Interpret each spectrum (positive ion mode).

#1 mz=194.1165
51.024 211 C4H3+
53.038 506 C4H5+
53.935 137
63.026 86
72.936 168
75.024 49
77.038 999 C6H5+
89.036 511
92.056 231
108.051 163
115.055 288 C9H7+ loss of C2H9NO2
Assignment: The ion is C11H16NO2+. RT 4 s.

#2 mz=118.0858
51.021 375
58.064 999 C3H8N+ loss of C2H4O2
72.936 171
92.984 53
Assignment: The ion is C5H12NO2+. RT 9 s.

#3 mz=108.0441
50.017 207
51.022 244 C4H3+ loss of C2H3NO
53.038 999 C4H5+ loss of C2HNO
53.939 91
53.998 748 C2NO+ loss of C4H6
65.038 698 C5H5+ loss of HNCO
67.038 160
68.009 252
75.010 580
76.015 244
78.034 480 C5H4N+ loss of CH2O
80.051 504 C5H6N+ loss of CO
Assignment: The ion is C6H6NO+. RT 22 s.

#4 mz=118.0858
50.015 559
52.018 175
55.932 663
58.066 999 C3H8N+ loss of C2H4O2
Assignment: The ion is C5H12NO2+. RT 23 s.

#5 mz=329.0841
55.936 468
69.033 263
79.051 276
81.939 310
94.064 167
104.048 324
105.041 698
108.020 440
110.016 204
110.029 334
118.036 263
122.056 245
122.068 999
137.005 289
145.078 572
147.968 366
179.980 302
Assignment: Unknown. RT 29 s.

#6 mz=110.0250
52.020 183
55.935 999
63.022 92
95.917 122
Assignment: Unknown. RT 32 s.

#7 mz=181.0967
50.014 171
53.037 169 C4H5+
55.055 235 C4H7+
56.012 293 C2H2NO+
68.050 329 C4H6N+
70.065 999 C4H8N+
76.016 245
80.049 448 C5H6N+
94.065 260 C6H8N+ loss of C3H5NO2
Assignment: The ion is C9H13N2O2+. RT 32 s.

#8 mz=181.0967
55.043 165
55.934 44
65.037 159 C5H5+
68.050 166 C4H6N+
69.054 101
70.065 999 C4H8N+
71.064 62
92.047 261
106.066 66 C7H8N+ loss of C2H5NO2
Assignment: The ion is C9H13N2O2+. RT 32 s.

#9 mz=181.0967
53.039 98 C4H5+
54.033 80 C3H4N+
56.012 82 C2H2NO+
68.048 171 C4H6N+
70.064 999 C4H8N+
72.936 53
80.047 172
Assignment: The ion is C9H13N2O2+. RT 34 s.

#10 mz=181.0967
53.036 192
54.034 149 C3H4N+
55.055 49 C4H7+
55.933 167
56.013 158 C2H2NO+
56.934 84
57.055 107
66.043 81
68.051 348 C4H6N+
70.065 999 C4H8N+
72.068 139
Assignment: The ion is C9H13N2O2+. RT 35 s.

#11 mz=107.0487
50.015 999
51.022 188 C4H3+ loss of C3H4O
52.029 258
53.002 345 C3HO+ loss of C4H6
55.934 206
61.007 199
62.014 111
63.008 85
66.019 225
74.015 52
Assignment: The ion is C7H7O+. RT 38 s.

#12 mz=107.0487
50.015 999
51.022 424 C4H3+ loss of C3H4O
52.018 195
53.938 97
55.934 316
61.007 174
62.014 922
63.019 294
66.945 81
73.007 94
75.024 114
81.042 53
Assignment: The ion is C7H7O+. RT 38 s.

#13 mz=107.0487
50.015 999
51.022 334 C4H3+ loss of C3H4O
52.030 104
53.937 84
55.934 688
62.014 237
63.945 173
67.027 130
67.934 55
Assignment: The ion is C7H7O+. RT 39 s.

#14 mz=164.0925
51.022 201 C4H3+
52.018 325 C3H2N+
57.015 92
64.026 167
65.012 488 C3HN2+ loss of C4H9N3
65.038 52
66.021 999
67.027 486
77.014 162 C4HN2+ loss of C3H9N3
77.039 218
79.026 239
80.022 49
81.041 82
93.031 452
94.039 71 C4H4N3+ loss of C3H6N2
95.040 203
Assignment: The ion is C7H10N5+. RT 41 s.

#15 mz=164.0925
52.018 199 C3H2N+
53.012 70 C2HN2+
54.021 120
63.023 132
65.013 212 C3HN2+ loss of C4H9N3
66.021 999
67.027 582 C3H3N2+ loss of C4H7N3
68.022 43
78.046 45
80.038 121
80.050 41 C5H6N+ loss of C2H4N4
81.958 203
93.034 235
108.041 140
119.036 86 C5H3N4+ loss of C2H7N
120.040 82
Assignment: The ion is C7H10N5+. RT 42 s.

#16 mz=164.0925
52.017 342 C3H2N+
53.013 621 C2HN2+
53.026 503
53.037 128 C4H5+
54.024 110
55.030 423 C2H3N2+
56.012 189
60.988 104
65.012 999 C3HN2+ loss of C4H9N3
66.022 926
67.028 967 C3H3N2+ loss of C4H7N3
68.031 115
80.033 338
93.034 254
94.037 170
Assignment: The ion is C7H10N5+. RT 43 s.

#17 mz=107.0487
50.014 999
51.022 187 C4H3+ loss of C3H4O
52.938 113
55.933 312
62.013 83
74.016 128
Assignment: The ion is C7H7O+. RT 43 s.

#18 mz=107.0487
50.015 762
51.022 999 C4H3+ loss of C3H4O
52.017 143
52.082 41
55.935 226
60.000 132
62.014 394
63.021 161 C5H3+ loss of C2H4O
67.033 134
73.007 91
Assignment: The ion is C7H7O+. RT 44 s.

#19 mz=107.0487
50.014 999
51.023 587 C4H3+ loss of C3H4O
61.007 213
62.015 198
63.021 140 C5H3+ loss of C2H4O
67.018 122 C4H3O+ loss of C3H4
74.014 221
Assignment: The ion is C7H7O+. RT 45 s.

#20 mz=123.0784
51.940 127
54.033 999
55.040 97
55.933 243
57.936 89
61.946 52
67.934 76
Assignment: No annotation. RT 46 s.

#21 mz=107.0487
50.014 999
51.007 79
51.023 271 C4H3+ loss of C3H4O
53.007 56
53.938 89
55.934 142
61.006 234
63.021 50 C5H3+ loss of C2H4O
74.015 64
77.038 75 C6H5+ loss of CH2O
83.035 74
Assignment: The ion is C7H7O+. RT 48 s.

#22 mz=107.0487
50.015 999
51.022 959 C4H3+ loss of C3H4O
52.017 54
52.027 72
53.002 92 C3HO+ loss of C4H6
53.038 468 C4H5+ loss of C3H2O
53.997 467
55.934 292
62.014 220
63.024 494 C5H3+ loss of C2H4O
65.025 134
65.037 212 C5H5+ loss of C2H2O
66.032 89
75.009 271
86.014 140
93.057 56
Assignment: The ion is C7H7O+. RT 50 s.

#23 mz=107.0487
50.015 999
51.023 528 C4H3+ loss of C3H4O
52.018 222
53.038 526 C4H5+ loss of C3H2O
53.940 136
53.996 263
55.933 108
61.007 215
62.014 473
63.026 60
66.033 387
74.010 168
80.052 496
Assignment: The ion is C7H7O+. RT 53 s.

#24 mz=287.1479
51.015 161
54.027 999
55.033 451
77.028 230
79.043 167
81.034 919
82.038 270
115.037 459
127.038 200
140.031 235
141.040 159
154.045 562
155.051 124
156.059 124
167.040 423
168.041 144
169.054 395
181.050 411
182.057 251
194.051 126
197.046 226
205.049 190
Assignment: Not annotated. RT 54 s.

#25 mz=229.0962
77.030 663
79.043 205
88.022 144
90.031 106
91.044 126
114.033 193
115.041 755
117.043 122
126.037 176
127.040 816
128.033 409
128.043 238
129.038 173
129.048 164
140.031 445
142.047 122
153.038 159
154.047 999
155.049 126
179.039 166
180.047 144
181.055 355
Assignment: No annotation. RT 59 s.

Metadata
Organism: Antarctic bacteria
Acquired on: Agilent QTOF
Study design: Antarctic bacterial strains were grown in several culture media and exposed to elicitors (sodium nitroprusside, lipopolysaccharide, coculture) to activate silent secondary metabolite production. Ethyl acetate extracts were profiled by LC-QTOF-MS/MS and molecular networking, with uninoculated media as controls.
Treatment: lipopolysaccharide (LPS)
Medium: M2
Study: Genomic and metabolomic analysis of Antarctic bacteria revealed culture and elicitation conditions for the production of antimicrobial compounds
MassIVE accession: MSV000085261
